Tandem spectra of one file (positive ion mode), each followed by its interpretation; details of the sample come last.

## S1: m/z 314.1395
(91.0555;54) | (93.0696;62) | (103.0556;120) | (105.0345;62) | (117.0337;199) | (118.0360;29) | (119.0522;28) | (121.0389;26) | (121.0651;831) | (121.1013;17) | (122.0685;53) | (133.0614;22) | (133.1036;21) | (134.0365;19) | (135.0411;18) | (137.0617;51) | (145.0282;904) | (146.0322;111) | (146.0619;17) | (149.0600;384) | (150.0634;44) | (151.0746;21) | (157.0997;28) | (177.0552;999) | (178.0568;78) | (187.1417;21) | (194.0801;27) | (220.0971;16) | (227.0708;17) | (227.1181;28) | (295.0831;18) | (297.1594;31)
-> Neutral formula C18H19NO4 ([M+H]+); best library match feruloyltyramine, SMILES COc1cc(C=CC(=O)NCCc2ccc(O)cc2)ccc1O. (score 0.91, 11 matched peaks). tR 4.3 min.
Peaks:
  93.0696 = C7H9+
  117.0337 = C8H5O+
  121.0651 = C8H9O+
  145.0282 = C9H5O2+
  149.0600 = C9H9O2+
  177.0552 = C10H9O3+ feruloyl acylium

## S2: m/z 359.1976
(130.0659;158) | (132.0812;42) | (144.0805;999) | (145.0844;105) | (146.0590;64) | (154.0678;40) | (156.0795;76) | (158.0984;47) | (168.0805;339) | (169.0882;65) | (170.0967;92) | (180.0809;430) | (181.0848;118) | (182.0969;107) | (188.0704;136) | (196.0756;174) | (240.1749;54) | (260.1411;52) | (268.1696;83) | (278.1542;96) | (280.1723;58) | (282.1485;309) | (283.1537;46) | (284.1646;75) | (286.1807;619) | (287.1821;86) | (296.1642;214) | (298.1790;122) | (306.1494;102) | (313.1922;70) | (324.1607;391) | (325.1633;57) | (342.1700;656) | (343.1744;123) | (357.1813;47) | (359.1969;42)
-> C20H27N2O4+; most likely C20H26N2O4 as [M+H]+. No structure assigned. (p = 0.87). tR 4.3 min.
Peaks:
  130.0659 = C9H8N+
  132.0812 = C9H10N+
  144.0805 = C10H10N+
  168.0805 = C12H10N+
  170.0967 = C12H12N+
  180.0809 = C13H10N+
  182.0969 = C13H12N+
  188.0704 = C11H10NO2+
  196.0756 = C13H10NO+
  240.1749 = C17H22N+
  268.1696 = C18H22NO+
  278.1542 = C19H20NO+
  282.1485 = C18H20NO2+
  284.1646 = C18H22NO2+
  286.1807 = C18H24NO2+
  296.1642 = C19H22NO2+
  306.1494 = C20H20NO2+
  313.1922 = C19H25N2O2+
  324.1607 = C20H22NO3+
  342.1700 = C20H24NO4+
  359.1969 = C20H27N2O4+ (precursor)
Possible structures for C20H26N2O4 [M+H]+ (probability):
  0.15 O=C(O)CCCCCCCC1NC(C(=O)O)Cc2c1[nH]c1ccccc21 (in silico)
  0.85 something else

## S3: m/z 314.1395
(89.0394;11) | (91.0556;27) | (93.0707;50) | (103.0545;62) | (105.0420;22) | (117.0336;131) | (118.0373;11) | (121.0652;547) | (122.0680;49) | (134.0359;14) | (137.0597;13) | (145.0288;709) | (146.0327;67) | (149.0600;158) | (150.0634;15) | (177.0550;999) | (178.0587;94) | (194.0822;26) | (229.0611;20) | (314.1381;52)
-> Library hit: feruloyltyramine; C18H19NO4; [M+H]+; COc1cc(C=CC(=O)NCCc2ccc(O)cc2)ccc1O. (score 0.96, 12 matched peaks). tR 4.4 min.
Peaks:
  89.0394 = C7H5+
  93.0707 = C7H9+
  103.0545 = C8H7+
  117.0336 = C8H5O+
  121.0652 = C8H9O+
  145.0288 = C9H5O2+
  149.0600 = C9H9O2+
  177.0550 = C10H9O3+ feruloyl acylium
  194.0822 = C10H12NO3+
  314.1381 = C18H20NO4+ (precursor)

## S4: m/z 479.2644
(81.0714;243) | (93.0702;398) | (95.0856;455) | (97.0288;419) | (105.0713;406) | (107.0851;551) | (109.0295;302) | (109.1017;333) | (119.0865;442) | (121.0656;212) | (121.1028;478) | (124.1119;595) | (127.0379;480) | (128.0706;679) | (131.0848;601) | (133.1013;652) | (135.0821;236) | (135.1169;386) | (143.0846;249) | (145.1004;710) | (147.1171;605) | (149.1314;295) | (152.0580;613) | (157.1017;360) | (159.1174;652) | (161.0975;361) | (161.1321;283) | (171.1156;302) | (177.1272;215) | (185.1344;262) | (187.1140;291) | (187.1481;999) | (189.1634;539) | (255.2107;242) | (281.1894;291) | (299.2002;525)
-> Composition C26H39O8+; not identified further. (p = 0.96). tR 4.5 min.
Peaks:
  93.0702 = C7H9+
  95.0856 = C7H11+
  97.0288 = C5H5O2+
  107.0851 = C8H11+
  109.0295 = C6H5O2+
  109.1017 = C8H13+
  119.0865 = C9H11+
  121.0656 = C8H9O+
  131.0848 = C10H11+
  133.1013 = C10H13+
  135.1169 = C10H15+
  147.1171 = C11H15+
  157.1017 = C12H13+
  159.1174 = C12H15+
  161.1321 = C12H17+
  177.1272 = C12H17O+
  187.1481 = C14H19+
  189.1634 = C14H21+
  255.2107 = C19H27+
  299.2002 = C20H27O2+

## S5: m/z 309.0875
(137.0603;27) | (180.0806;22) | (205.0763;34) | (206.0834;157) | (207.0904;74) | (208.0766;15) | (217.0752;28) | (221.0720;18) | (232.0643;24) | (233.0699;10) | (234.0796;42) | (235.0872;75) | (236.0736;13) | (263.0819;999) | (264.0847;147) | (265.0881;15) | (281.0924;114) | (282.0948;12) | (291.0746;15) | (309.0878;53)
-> Composition C17H13N2O4+; not identified further. (p = 1.00). tR 4.6 min.
Peaks:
  206.0834 = C14H10N2+•
  235.0872 = C15H11N2O+
  263.0819 = C16H11N2O2+
  281.0924 = C16H13N2O3+
  309.0878 = C17H13N2O4+ (precursor)

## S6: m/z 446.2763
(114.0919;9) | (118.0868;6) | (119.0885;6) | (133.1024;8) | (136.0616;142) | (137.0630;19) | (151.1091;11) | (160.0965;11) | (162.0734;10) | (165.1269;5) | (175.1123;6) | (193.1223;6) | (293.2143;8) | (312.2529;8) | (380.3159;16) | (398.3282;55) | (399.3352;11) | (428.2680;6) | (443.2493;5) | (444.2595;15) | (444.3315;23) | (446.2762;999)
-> Not annotated. tR 4.8 min.

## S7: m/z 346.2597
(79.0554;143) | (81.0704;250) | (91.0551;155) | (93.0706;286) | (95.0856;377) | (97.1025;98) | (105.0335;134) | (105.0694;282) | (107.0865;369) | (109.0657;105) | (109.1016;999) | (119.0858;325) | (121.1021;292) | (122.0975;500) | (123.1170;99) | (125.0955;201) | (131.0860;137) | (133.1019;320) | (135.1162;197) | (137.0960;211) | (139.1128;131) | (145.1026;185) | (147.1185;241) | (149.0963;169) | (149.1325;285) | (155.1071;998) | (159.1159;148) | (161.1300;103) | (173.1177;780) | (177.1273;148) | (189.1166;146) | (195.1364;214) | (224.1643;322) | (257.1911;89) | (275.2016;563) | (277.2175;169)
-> Composition C18H36NO5+; not identified further. (p = 1.00). tR 5.0 min.
Peaks:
  79.0554 = C6H7+
  81.0704 = C6H9+
  91.0551 = C7H7+
  93.0706 = C7H9+
  95.0856 = C7H11+
  105.0335 = C7H5O+
  105.0694 = C8H9+
  107.0865 = C8H11+
  109.0657 = C7H9O+
  109.1016 = C8H13+
  119.0858 = C9H11+
  121.1021 = C9H13+
  123.1170 = C9H15+
  125.0955 = C8H13O+
  131.0860 = C10H11+
  133.1019 = C10H13+
  135.1162 = C10H15+
  137.0960 = C9H13O+
  139.1128 = C9H15O+
  149.0963 = C10H13O+
  149.1325 = C11H17+
  155.1071 = C9H15O2+
  173.1177 = C9H17O3+
  177.1273 = C12H17O+
  257.1911 = C18H25O+
  275.2016 = C18H27O2+

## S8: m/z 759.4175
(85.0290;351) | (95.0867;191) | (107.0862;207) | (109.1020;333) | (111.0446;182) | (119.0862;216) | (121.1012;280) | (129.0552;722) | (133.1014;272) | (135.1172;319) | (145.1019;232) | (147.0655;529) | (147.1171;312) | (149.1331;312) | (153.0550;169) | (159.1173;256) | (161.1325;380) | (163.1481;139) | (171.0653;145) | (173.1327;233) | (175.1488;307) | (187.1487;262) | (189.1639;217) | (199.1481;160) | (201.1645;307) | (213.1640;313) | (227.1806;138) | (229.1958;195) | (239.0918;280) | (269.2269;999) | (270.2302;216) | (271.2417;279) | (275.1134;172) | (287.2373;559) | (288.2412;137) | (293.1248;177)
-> C38H63O15+; most likely C38H62O15 as [M+H]+. No structure assigned. (p = 0.82). tR 5.0 min.
Peaks:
  85.0290 = C4H5O2+
  95.0867 = C7H11+
  107.0862 = C8H11+
  109.1020 = C8H13+
  111.0446 = C6H7O2+
  119.0862 = C9H11+
  121.1012 = C9H13+
  129.0552 = C6H9O3+
  133.1014 = C10H13+
  135.1172 = C10H15+
  145.1019 = C11H13+
  147.0655 = C6H11O4+
  147.1171 = C11H15+
  149.1331 = C11H17+
  153.0550 = C8H9O3+
  159.1173 = C12H15+
  161.1325 = C12H17+
  163.1481 = C12H19+
  171.0653 = C8H11O4+
  173.1327 = C13H17+
  175.1488 = C13H19+
  187.1487 = C14H19+
  189.1639 = C14H21+
  199.1481 = C15H19+
  201.1645 = C15H21+
  213.1640 = C16H21+
  227.1806 = C17H23+
  229.1958 = C17H25+
  239.0918 = C12H15O5+
  269.2269 = C20H29+
  271.2417 = C20H31+
  275.1134 = C12H19O7+
  287.2373 = C20H31O+
  293.1248 = C12H21O8+

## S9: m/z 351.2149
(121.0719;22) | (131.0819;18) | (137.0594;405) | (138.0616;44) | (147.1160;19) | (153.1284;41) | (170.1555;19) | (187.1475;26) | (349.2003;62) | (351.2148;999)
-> C18H32NaO5+; most likely C18H32O5 as [M+Na]+. No structure assigned. This ion alone may not settle the call. (p = 0.92). tR 5.1 min.
Peaks:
  137.0594 = C8H9O2+
  153.1284 = C10H17O+
  351.2148 = C18H32NaO5+ (precursor)

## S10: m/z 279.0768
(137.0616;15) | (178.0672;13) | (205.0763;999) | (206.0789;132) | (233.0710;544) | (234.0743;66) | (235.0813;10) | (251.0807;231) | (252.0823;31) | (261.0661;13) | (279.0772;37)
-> C16H11N2O3+; most likely C16H10N2O3 as [M+H]+. No structure assigned. (p = 0.99). tR 5.2 min.
Peaks:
  205.0763 = C14H9N2+
  233.0710 = C15H9N2O+
  279.0772 = C16H11N2O3+ (precursor)
Possible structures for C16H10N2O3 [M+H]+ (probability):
  0.17 1-(furan-3-yl)-9H-pyrido[3,4-b]indole-3-carboxylic acid, O=C(O)c1cc2c([nH]c3ccccc32)c(-c2ccoc2)n1
  0.15 Dehydroxymethylflazine, O=C(O)c1cc2c([nH]c3ccccc32)c(-c2ccco2)n1
  0.68 something else

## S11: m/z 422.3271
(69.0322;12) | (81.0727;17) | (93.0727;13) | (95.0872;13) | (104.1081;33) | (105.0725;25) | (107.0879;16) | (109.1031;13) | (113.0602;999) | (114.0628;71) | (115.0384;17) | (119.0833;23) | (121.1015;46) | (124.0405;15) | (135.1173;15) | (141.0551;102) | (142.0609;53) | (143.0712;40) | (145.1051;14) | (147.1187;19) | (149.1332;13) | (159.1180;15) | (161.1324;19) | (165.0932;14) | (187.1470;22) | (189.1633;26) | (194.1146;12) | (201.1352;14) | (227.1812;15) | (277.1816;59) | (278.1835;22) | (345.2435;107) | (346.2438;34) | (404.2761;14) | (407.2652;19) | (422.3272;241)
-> Composition C25H44NO4+; not identified further. Likely class: Prenol lipids. (p = 0.99). tR 5.3 min.
Peaks:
  113.0602 = C6H9O2+
  121.1015 = C9H13+
  141.0551 = C7H9O3+
  143.0712 = C7H11O3+
  345.2435 = C22H33O3+
  422.3272 = C25H44NO4+ (precursor)

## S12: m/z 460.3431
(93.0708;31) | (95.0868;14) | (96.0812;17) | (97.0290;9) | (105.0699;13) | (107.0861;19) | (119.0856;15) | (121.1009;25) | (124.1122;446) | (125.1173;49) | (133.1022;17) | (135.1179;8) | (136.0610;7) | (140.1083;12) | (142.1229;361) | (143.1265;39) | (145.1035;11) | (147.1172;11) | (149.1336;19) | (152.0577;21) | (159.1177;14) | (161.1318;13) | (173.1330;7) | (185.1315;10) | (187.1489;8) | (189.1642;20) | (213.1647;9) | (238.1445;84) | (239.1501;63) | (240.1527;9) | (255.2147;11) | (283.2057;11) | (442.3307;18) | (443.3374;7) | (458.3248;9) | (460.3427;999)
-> Composition C28H46NO4+; not identified further. (p = 0.98). tR 5.4 min.
Peaks:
  93.0708 = C7H9+
  107.0861 = C8H11+
  121.1009 = C9H13+
  124.1122 = C8H14N+
  142.1229 = C8H16NO+
  149.1336 = C11H17+
  189.1642 = C14H21+
  238.1445 = C13H20NO3+
  442.3307 = C28H44NO3+
  460.3427 = C28H46NO4+ (precursor)

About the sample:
Source given for the study: food metagenome
Instrument: maXis
Preparation in this study: Standard ethanol extraction; C18 reversed-phase UHPLC; Bruker maXis Impact Q-TOF, positive polarity LC-MS/MS.
Material: grape
Extract: ethanol
Method: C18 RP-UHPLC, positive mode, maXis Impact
Title: GFOP - Food - Plate12 fruit vegetable
Keywords: Global FoodOmics, food, fruit, vegetable, GFOP, metabolome
MassIVE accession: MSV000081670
